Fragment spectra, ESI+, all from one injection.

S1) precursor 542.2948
++++ [over 60%]	331.2264 [C21H31O3+]
+++ [25 to 60%]	61.0400 253.1946 [C19H25+] 271.2049 [C19H27O+]
++ [5 to 25%]	81.0699 [C6H9+] 85.0284 [C4H5O2+] 95.0854 [C7H11+] 107.0855 [C8H11+] 141.0180 [C6H5O4+] 145.1012 [C11H13+] 147.1164 [C11H15+] 159.1171 [C12H15+] 185.1319 [C14H17+] 215.1805 251.1790 [C19H23+] 269.1894 [C19H25O+] 287.2015 [C19H27O2+] 289.2157 [C19H29O2+] 295.2046 [C21H27O+] 313.2160 [C21H29O2+] 332.2292 349.2369 [C21H33O4+] 366.2246
+ [up to 5%]	121.1011 161.0958 191.1072 213.1643 249.1473
Call: Ion C27H44NO10+, likely [M+NH4]+ of C27H40O10; structure open. RT = 244 s.
Chance of each structure for C27H40O10 [M+NH4]+: CC12CC(=O)C3C(CCC4CC(O)CCC43C)C1CCC2C(=O)COC1OC(C(=O)O)C(O)C(O)C1O 7%; CC12CC(=O)C3C(CCC4CC(OC5OC(C(=O)O)C(O)C(O)C5O)CCC43C)C1CCC2C(=O)CO 6%; other 87%

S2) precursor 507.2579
++++ [over 60%]	295.2050 [C21H27O+] 313.2154 [C21H29O2+]
+++ [25 to 60%]	133.1011 [C10H13+] 135.1168 [C10H15+] 147.1169 [C11H15+] 283.2048 [C20H27O+] 331.2260 [C21H31O3+]
++ [5 to 25%]	70.0654 81.0700 [C6H9+] 93.0698 [C7H9+] 95.0855 [C7H11+] 105.0701 [C8H9+] 107.0853 [C8H11+] 109.1013 [C8H13+] 119.0855 [C9H11+] 121.1009 [C9H13+] 131.0853 [C10H11+] 145.1010 [C11H13+] 157.1012 [C12H13+] 159.1172 [C12H15+] 171.1167 [C13H15+] 185.1328 [C14H17+] 253.1961 267.2094 271.2052 [C19H27O+] 277.1945 [C21H25+] 301.2163 [C20H29O2+] 471.2379 [C27H35O7+ loss of 2 H2O]
Call: Precursor ion composition C27H39O9+; no structure assigned. RT = 217 s

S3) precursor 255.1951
++++ [over 60%]	149.1324 [C11H17+] 237.1846 [C15H25O2+ loss of H2O]
+++ [25 to 60%]	71.0493 [C4H7O+] 81.0700 [C6H9+] 86.9875 93.0698 [C7H9+] 95.0854 [C7H11+] 107.0854 [C8H11+] 109.1012 [C8H13+] 121.1011 [C9H13+] 192.1118 219.1741 [C15H23O+ loss of 2 H2O]
++ [5 to 25%]	61.0400 69.0701 [C5H9+] 89.0598 123.1164 [C9H15+] 125.0960 [C8H13O+] 133.1008 [C10H13+] 135.1170 [C10H15+] 147.1166 151.1116 [C10H15O+] 159.1173 [C12H15+ loss of C3H12O3] 173.1329 [C13H17+ loss of C2H10O3] 177.0297 177.1642 [C13H21+ loss of C2H6O3] 191.1042 191.1794 [C14H23+ loss of CH2O2 + H2O] 219.1394
Call: Composition C15H27O3+; not identified further. RT = 220 s

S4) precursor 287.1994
++++ [over 60%]	287.2000 [precursor]
++ [5 to 25%]	81.0700 [C6H9+] 85.0285 [C4H5O2+] 93.0700 [C7H9+] 95.0855 [C7H11+] 107.0855 [C8H11+] 109.1012 [C8H13+] 121.1012 [C9H13+] 130.0496 145.1013 [C11H13+] 147.0808 [C10H11O+] 187.1113 [C13H15O+] 205.1225 [C13H17O2+ loss of C6H10] 229.1589 [C16H21O+ loss of C3H6O] 269.1893 [C19H25O+ loss of H2O]
+ [up to 5%]	67.0546 [C5H7+] 105.0698 [C8H9+] 119.0855 [C9H11+] 121.0647 [C8H9O+] 133.1011 [C10H13+] 135.1170 [C10H15+] 149.1327 [C11H17+] 159.1164 [C12H15+] 161.0962 [C11H13O+] 191.1068 [C12H15O2+ loss of C7H12] 211.1486 [C16H19+ loss of C3H8O2] 251.1276 251.1810
Call: Tentative composition C19H27O2+. RT = 239 s

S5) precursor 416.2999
++++ [over 60%]	416.3027 [precursor]
+++ [25 to 60%]	85.0284 [C4H5O2+]
++ [5 to 25%]	60.0812 [C3H10N+] 71.0494 [C4H7O+] 81.0699 [C6H9+] 93.0698 [C7H9+] 95.0854 [C7H11+] 107.0854 [C8H11+] 109.1012 [C8H13+] 121.1010 [C9H13+] 123.1167 [C9H15+] 125.0960 [C8H13O+] 143.1065 [C8H15O2+] 144.1016 [C7H14NO2+] 149.1324 [C11H17+] 237.1846 [C15H25O2+]
+ [up to 5%]	69.0701 [C5H9+] 83.0856 [C6H11+] 97.1013 [C7H13+] 133.1012 [C10H13+] 135.1167 [C10H15+] 147.1168 [C11H15+] 159.1168 [C12H15+] 177.1633 [C13H21+] 191.1793 [C14H23+] 201.1637 [C15H21+] 219.1740 [C15H23O+] 321.2065 [C19H29O4+ loss of C3H13NO2]
Call: [M+H]+ of CAR 15:1;O2, C22H41NO6 (rule-based lipid annotation). RT = 214 s

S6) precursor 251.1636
++++ [over 60%]	85.0285 [C4H5O2+]
+++ [25 to 60%]	163.1117 [C11H15O+ loss of C4H8O2]
++ [5 to 25%]	79.0543 [C6H7+] 81.0699 [C6H9+] 93.0698 [C7H9+] 95.0854 [C7H11+] 107.0854 [C8H11+] 109.1012 [C8H13+] 121.0647 [C8H9O+] 121.1012 [C9H13+] 123.0804 [C8H11O+] 135.0804 [C9H11O+] 135.1166 [C10H15+] 145.1011 [C11H13+] 147.1168 [C11H15+] 149.0962 [C10H13O+] 163.1481 [C12H19+ loss of C3H4O3] 177.1638 [C13H21+ loss of C2H2O3] 187.1479 [C14H19+ loss of CH2O2 + H2O] 205.1587 [C14H21O+ loss of CH2O2] 233.1538 [C15H21O2+ loss of H2O] 251.1600
+ [up to 5%]	67.0544 105.0698 [C8H9+] 109.0648 119.0853 [C9H11+] 131.0854 [C10H11+] 133.1013
Call: Composition C15H23O3+; not identified further. RT = 229 s

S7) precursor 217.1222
++++ [over 60%]	133.0647 [C9H9O+ loss of C5H8O] 217.1224 [precursor]
+++ [25 to 60%]	171.1167 [C13H15+ loss of CH2O2] 189.1272 [C13H17O+ loss of CO]
++ [5 to 25%]	91.0542 [C7H7+] 105.0698 [C8H9+] 107.0853 [C8H11+] 117.0700 [C9H9+] 129.0698 [C10H9+ loss of C4H8O2] 131.0855 [C10H11+ loss of C4H6O2] 143.0854 [C11H11+ loss of C3H6O2] 145.1010 [C11H13+ loss of C3H4O2] 147.1167 [C11H15+ loss of C3H2O2] 157.1011 [C12H13+ loss of C2H4O2] 175.1116 [C12H15O+ loss of C2H2O] 181.1008 [C14H13+ loss of 2 H2O] 199.1116 [C14H15O+ loss of H2O]
+ [up to 5%]	61.0401 71.0494 [C4H7O+] 86.0964 93.0699 [C7H9+] 119.0854 [C9H11+ loss of C5H6O2] 134.0680 147.0802 [C10H11O+ loss of C4H6O] 155.0857 [C12H11+ loss of C2H6O2] 159.1171 [C12H15+ loss of C2H2O2] 161.0961 [C11H13O+ loss of C3H4O] 173.0960 [C12H13O+ loss of C2H4O]
Call: Composition C14H17O2+; not identified further. RT = 214 s

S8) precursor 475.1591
++++ [over 60%]	133.0647 [C9H9O+]
+++ [25 to 60%]	107.0490 [C7H7O+] 281.1165 [C18H17O3+] 299.1251
++ [5 to 25%]	61.0400 85.0285 [C4H5O2+] 114.0664 145.0647 [C10H9O+] 149.0596 [C9H9O2+] 159.0806 [C11H11O+] 165.0911 [C10H13O2+] 167.0703 [C9H11O3+] 180.1017 221.1532 [C14H21O2+] 245.0961 [C18H13O+] 263.1056 [C18H15O2+] 299.0912 [C17H15O5+]
+ [up to 5%]	121.0652 [C8H9O+] 134.0682 181.1050 203.1067 [C13H15O2+] 235.1117 239.1645 245.1536 263.1640 282.1193 298.1406 447.3466
Call: Ion C24H27O10+, likely [M+H]+ of C24H26O10; structure open. RT = 211 s.
Chance of each structure for C24H26O10 [M+H]+: Enterolactone 3''-glucuronide, O=C1OCC(Cc2cccc(OC3OC(C(=O)O)C(O)C(O)C3O)c2)C1Cc1cccc(O)c1 13%; Enterolactone 3'-glucuronide, O=C1OCC(Cc2cccc(O)c2)C1Cc1cccc(OC2OC(C(=O)O)C(O)C(O)C2O)c1 10%; other 77%

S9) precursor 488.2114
++++ [over 60%]	149.0233 [C8H5O3+]
+++ [25 to 60%]	69.0701 [C5H9+] 111.1167 [C8H15+] 127.1116 [C8H15O+] 129.1272 [C8H17O+] 167.0338 [C8H7O4+]
++ [5 to 25%]	61.0400 109.1012 [C8H13+] 110.1044 128.1150 235.1689 [C15H23O2+]
+ [up to 5%]	55.0547 81.0700 95.0853 107.0853 119.0854 121.1010 130.1306 133.1011 150.0268 157.1011 159.1169 162.1124 175.1479 275.2005 277.1438 311.1810 447.3457
Call: Ion C22H34NO11+, likely [M+NH4]+ of C22H30O11; structure open. RT = 230 s

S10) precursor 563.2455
++++ [over 60%]	387.2141 [C21H32NaO5+]
+++ [25 to 60%]	199.0212 [C6H8NaO6+]
++ [5 to 25%]	85.0285 [C4H5O2+] 388.2177 563.2462 [precursor]
+ [up to 5%]	81.0699 95.0857 181.0110 [C6H6NaO5+] 211.0952 273.1831 309.2055 386.2893 405.2240 428.2362
Call: Ion C27H40NaO11+, likely [M+Na]+ of C27H40O11; structure open. RT = 230 s.
Chance of each structure for C27H40O11 [M+Na]+: Tetrahydroaldosterone-3-glucuronide, CC12CCC(OC3OC(C(=O)O)C(O)C(O)C3O)CC1CCC1C2C2CC3(C(O)O2)C(C(=O)CO)CCC13 17%; CC12CCC(O)CC1CCC1C2C(=O)CC2(C)C1CCC2(O)C(=O)COC1OC(C(=O)O)C(O)C(O)C1O 12%; other 71%

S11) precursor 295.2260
++++ [over 60%]	71.0858 [C5H11+] 99.0804 [C6H11O+] 151.1117 [C10H15O+] 277.2157 [C18H29O2+ loss of H2O]
+++ [25 to 60%]	67.0545 [C5H7+] 69.0701 [C5H9+] 81.0700 [C6H9+] 93.0699 [C7H9+] 95.0854 [C7H11+] 111.0805 [C7H11O+] 121.1010 [C9H13+] 133.1010 [C10H13+] 149.0233 163.1116 [C11H15O+]
++ [5 to 25%]	55.0547 [C4H7+] 79.0542 [C6H7+] 83.0855 [C6H11+] 91.0543 [C7H7+] 105.0698 [C8H9+] 107.0853 [C8H11+] 119.0854 [C9H11+] 135.1169 [C10H15+] 145.1008 [C11H13+] 147.1168 [C11H15+] 161.1326 [C12H17+] 165.1274 [C11H17O+] 179.1429 [C12H19O+] 295.2243 [precursor]
Call: Composition C18H31O3+; not identified further. RT = 242 s

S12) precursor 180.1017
++++ [over 60%]	105.0334 [C7H5O+ loss of C3H9NO]
+++ [25 to 60%]	180.1017 [precursor]
++ [5 to 25%]	120.0807 [C8H10N+ loss of C2H4O2] 138.0912 [C8H12NO+ loss of C2H2O]
+ [up to 5%]	95.0491 106.0368 110.0964 116.9970 121.0886 124.0393 134.0962 135.0076 135.0552 136.1120 162.0913
Call: Composition C10H14NO2+; not identified further. RT = 215 s

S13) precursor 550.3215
++++ [over 60%]	238.1800 [C14H24NO2+]
+++ [25 to 60%]	62.0604 [C2H8NO+]
++ [5 to 25%]	81.0700 [C6H9+] 114.0661 141.0181 [C6H5O4+] 195.1383 [C12H19O2+] 239.1850 256.1905 [C14H26NO3+] 320.2581 [C20H34NO2+] 338.2682 [C20H36NO3+]
+ [up to 5%]	67.0546 85.0284 93.0696 95.0854 107.0853 119.0852 121.1013 133.1012 135.1164 149.1324 159.1170 198.1491 216.1595 [C11H22NO3+] 226.1803 239.1622 259.2056 313.1082 375.2510
Call: Ion C26H48NO11+, likely [M+H]+ of C26H47NO11; structure open. RT = 225 s

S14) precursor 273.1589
++++ [over 60%]	84.0808 [C5H10N+] 210.1276 [C15H16N+ loss of CH5NO2] 273.1592 [precursor]
+++ [25 to 60%]	144.0808 [C10H10N+]
++ [5 to 25%]	61.0401 130.0499 130.0862 [C6H12NO2+] 211.1312 228.1381 [C15H18NO+ loss of CH3NO]
+ [up to 5%]	67.0546 81.0699 86.0965 91.0540 93.0698 [C7H9+] 95.0856 107.0853 109.1011 [C8H13+] 121.1009 125.0961 135.1164 149.1326 [C11H17+] 173.1323 191.1060 212.1432 219.1375 [C14H19O2+ loss of C2H2N2] 227.1545 [C15H19N2+ loss of CH2O2] 237.1841 256.1331
Call: Ion C16H21N2O2+, likely [M+H]+ of C16H20N2O2; structure open. Class: Carboxylic acids and derivatives. RT = 220 s

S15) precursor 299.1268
++++ [over 60%]	85.0284 107.0490 [C7H7O+] 133.0647 [C9H9O+]
++ [5 to 25%]	60.0812 109.1011 137.0960 145.0647 [C10H9O+] 149.0596 [C9H9O2+] 239.1276 245.0959 [C18H13O+ loss of 3 H2O] 263.1062 [C18H15O2+ loss of 2 H2O] 281.1165 [C18H17O3+ loss of H2O]
+ [up to 5%]	61.0400 67.0545 69.0338 86.0317 95.0855 105.0698 [C8H9+] 108.0522 121.0647 [C8H9O+] 134.0678 157.0495 159.0805 [C11H11O+] 161.0597 [C10H9O2+] 235.1117 [C17H15O+ loss of CH2O2 + H2O] 240.1314 248.0830 299.1277 [precursor]
Call: Tentative: Enterolactone (C18H18O4, [M+H]+), O=C1OCC(Cc2cccc(O)c2)C1Cc1cccc(O)c1, or a close isomer. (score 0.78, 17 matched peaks). RT = 210 s

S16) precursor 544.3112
++++ [over 60%]	315.2314 [C21H31O2+]
+++ [25 to 60%]	279.2100 [C21H27+] 297.2205 [C21H29O+] 333.2416 [C21H33O3+]
++ [5 to 25%]	81.0699 [C6H9+] 85.0285 [C4H5O2+] 114.0664 121.1011 [C9H13+] 133.1011 [C10H13+] 135.1166 [C10H15+] 141.0181 [C6H5O4+] 143.1067 [C8H15O2+] 145.1012 [C11H13+] 147.1171 [C11H15+] 149.0237 [C8H5O3+] 159.1171 [C12H15+] 161.1324 [C12H17+] 187.1117 [C13H15O+] 197.1326 [C15H17+] 215.1439 [C15H19O+] 253.1945 [C19H25+] 255.2109 [C19H27+] 269.2262 [C20H29+] 273.2206 [C19H29O+] 316.2364 350.2408 351.2504 369.1935
Call: Ion C27H46NO10+, likely [M+NH4]+ of C27H42O10; structure open. RT = 241 s

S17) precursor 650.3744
++++ [over 60%]	85.0285 [C4H5O2+] 474.3425 [C25H48NO7+]
+++ [25 to 60%]	60.0812 [C3H10N+]
++ [5 to 25%]	55.0547 [C4H7+] 67.0546 [C5H7+] 71.0858 [C5H11+] 81.0700 [C6H9+] 83.0494 [C5H7O+] 83.0856 [C6H11+] 93.0699 [C7H9+] 97.1011 [C7H13+] 99.0805 [C6H11O+] 107.0855 [C8H11+] 125.0959 [C8H13O+] 141.0181 [C6H5O4+] 144.1019 [C7H14NO2+] 149.1324 [C11H17+] 159.1168 [C12H15+] 189.1119 [C9H17O4+] 195.1376 [C12H19O2+] 475.3449 650.3740 [precursor]
+ [up to 5%]	95.0854 [C7H11+] 113.0232 [C5H5O3+] 121.1013 [C9H13+] 133.1010 135.1167 [C10H15+] 171.1015 [C9H15O3+]
Call: Ion C31H56NO13+, likely [M+H]+ of C31H55NO13; structure open. RT = 217 s

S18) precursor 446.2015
++++ [over 60%]	137.0596 [C8H9O2+] 180.1017 [C10H14NO2+]
+++ [25 to 60%]	107.0854 [C8H11+] 111.0803 [C7H11O+] 125.0960 [C8H13O+] 147.1167 [C11H15+] 217.1586 [C15H21O+] 235.1327 [C14H19O3+] 235.1693 [C15H23O2+] 253.1432 [C14H21O4+]
++ [5 to 25%]	61.0400 71.0493 [C4H7O+] 81.0699 [C6H9+] 93.0699 [C7H9+] 95.0490 [C6H7O+] 105.0698 [C8H9+] 109.1011 [C8H13+] 119.0855 [C9H11+] 121.1011 [C9H13+] 133.1011 [C10H13+] 135.1166 [C10H15+] 145.1009 [C11H13+] 153.1273 [C10H17O+] 159.1167 [C12H15+] 161.0596 [C10H9O2+] 175.1116 [C12H15O+] 189.1636 [C14H21+] 253.1795 [C15H25O3+]
Call: Tentative composition C20H32NO10+. RT = 213 s

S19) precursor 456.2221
++++ [over 60%]	149.0961 [C10H13O+] 245.1534 [C16H21O2+]
++ [5 to 25%]	127.0752 [C7H11O2+] 137.0961 [C9H13O+] 165.0909 [C10H13O2+] 263.1637 [C16H23O3+] 279.1549 281.1719
+ [up to 5%]	81.0700 85.0649 109.0652 114.0661 141.0183 145.1006 150.0994 166.0945 199.1117 201.1273 [C14H17O+] 203.1430 213.1235 227.1434 245.1179 246.1568 264.1682 280.1587
Call: Ion C22H34NO9+, likely [M+NH4]+ of C22H30O9; structure open. RT = 233 s

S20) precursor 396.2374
++++ [over 60%]	85.0285 [C4H5O2+] 396.2381 [precursor]
+++ [25 to 60%]	60.0812 [C3H10N+]
++ [5 to 25%]	79.0544 [C6H7+] 81.0700 [C6H9+] 91.0541 [C7H7+] 93.0700 [C7H9+] 105.0699 [C8H9+] 107.0492 [C7H7O+] 119.0853 [C9H11+] 121.0647 [C8H9O+] 129.0699 [C10H9+] 131.0856 [C10H11+] 133.0647 [C9H9O+] 133.1011 [C10H13+] 144.1019 [C7H14NO2+] 145.1012 [C11H13+] 147.1167 [C11H15+] 157.1012 [C12H13+] 171.1169 [C13H15+] 173.1324 [C13H17+] 175.1118 [C12H15O+] 189.1273 [C13H17O+] 199.1114 [C14H15O+] 201.1635 [C15H21+] 217.1221 [C14H17O2+]
+ [up to 5%]	95.0856 [C7H11+] 161.1327 [C12H17+]
Call: Level 3: CAR 14:4;O2 | C21H33NO6 | [M+H]+. RT = 231 s

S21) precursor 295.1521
++++ [over 60%]	149.0233 [C8H5O3+] 277.1427 [C16H21O4+ loss of H2O]
+++ [25 to 60%]	69.0702 [C5H9+] 93.0699 [C7H9+] 147.0804 [C10H11O+] 149.0960 [C10H13O+] 163.0754 [C10H11O2+] 241.1222 [C16H17O2+ loss of 3 H2O] 259.1322 [C16H19O3+ loss of 2 H2O]
++ [5 to 25%]	55.0548 [C4H7+] 79.0544 [C6H7+] 81.0699 [C6H9+] 91.0544 [C7H7+] 95.0856 [C7H11+] 97.0649 [C6H9O+] 111.1170 [C8H15+] 121.0646 [C8H9O+] 121.1010 [C9H13+] 129.1274 [C8H17O+] 130.0498 131.0855 [C10H11+] 148.0842 151.0751 [C9H11O2+] 165.0907 [C10H13O2+] 181.0496 [C9H9O4+] 213.1277 [C15H17O+ loss of CH6O4] 231.1378 [C15H19O2+ loss of CH2O2 + H2O] 295.1513 [precursor]
Call: Composition C16H23O5+; not identified further. RT = 231 s

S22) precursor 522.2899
++++ [over 60%]	275.2001 [C18H27O2+] 293.2106 [C18H29O3+]
+++ [25 to 60%]	109.1012 [C8H13+] 345.2062 [C21H29O4+]
++ [5 to 25%]	81.0699 [C6H9+] 85.0285 [C4H5O2+] 93.0699 [C7H9+] 95.0854 [C7H11+] 105.0699 [C8H9+] 107.0855 [C8H11+] 121.0646 [C8H9O+] 121.1010 [C9H13+] 125.0957 [C8H13O+] 131.0856 [C10H11+] 133.1013 [C10H13+] 139.1115 [C9H15O+] 141.0182 [C6H5O4+] 145.1010 [C11H13+] 147.1168 [C11H15+] 149.0961 [C10H13O+] 159.1167 [C12H15+] 185.1171 [C10H17O3+] 203.1273 [C10H19O4+] 257.1898 [C18H25O+] 311.2246 [C21H29NO+•] 346.2061 347.1461 347.2201
Call: Ion C24H44NO11+, likely [M+NH4]+ of C24H40O11; structure open. RT = 227 s

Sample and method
Organism: Homo sapiens
Mass spectrometer: Q Exactive
This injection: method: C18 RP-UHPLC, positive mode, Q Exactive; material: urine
Project: IIN - Seed Urine Data
Tags: Urine, Diabetes, Human
